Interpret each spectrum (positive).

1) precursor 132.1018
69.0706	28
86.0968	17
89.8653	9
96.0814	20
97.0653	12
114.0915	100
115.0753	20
Fragment formulas: 115.0753 C6H11O2+, 114.0915 C6H12NO+, 97.0653 C6H9O+, 96.0814 C6H10N+, 69.0706 C5H9+. [M+H]+ of C6H13NO2. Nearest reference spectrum Aminocaproic acid, NCCCCCC(=O)O; the fit is partial, so an isomer is as likely. Compound class: Fatty Acyls. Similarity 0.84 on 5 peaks. Observed at 2.6 min. Collision energy 35.

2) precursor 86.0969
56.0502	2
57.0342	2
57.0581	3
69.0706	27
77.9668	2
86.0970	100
Fragment formulas: 69.0706 C5H9+, 56.0502 C3H6N+. The ion is C5H12N+. Estimated probability 1.00. Observed at 4.5 min. Collision energy 35.

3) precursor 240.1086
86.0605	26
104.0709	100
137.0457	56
Fragments: 137.0457 C5H5N4O+, 104.0709 C4H10NO2+. Ion C9H14N5O3+, likely [M+H]+ of C9H13N5O3; structure open. Likely class: Imidazopyrimidines. Estimated probability 0.96. Observed at 4.6 min. Collision energy 35.

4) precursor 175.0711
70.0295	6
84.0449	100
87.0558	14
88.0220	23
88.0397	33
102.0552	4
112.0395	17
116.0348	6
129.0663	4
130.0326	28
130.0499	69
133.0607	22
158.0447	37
Assigned ions: 130.0499 C5H8NO3+, 84.0449 C4H6NO+. The ion is C6H11N2O4+. Likely class: Carboxylic acids and derivatives. Estimated probability 1.00. Observed at 5.5 min. Collision energy 35.

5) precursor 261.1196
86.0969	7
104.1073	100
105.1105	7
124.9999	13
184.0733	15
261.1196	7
The ion is C12H18N2NaO3+. This ion alone may not settle the call. Estimated probability 0.90. Observed at 7.0 min. Collision energy 35.

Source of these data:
Organism: Mus musculus
Instrument: Thermo Q Exactive Orbitrap
Material: fetal brain
Health: diabetic pregnancy (hyperglycemic)
Treatment: 13C-glucose infusion of dam for 3 hours
Genotype: Akita diabetic dam
Time: embryonic day 15
Sample: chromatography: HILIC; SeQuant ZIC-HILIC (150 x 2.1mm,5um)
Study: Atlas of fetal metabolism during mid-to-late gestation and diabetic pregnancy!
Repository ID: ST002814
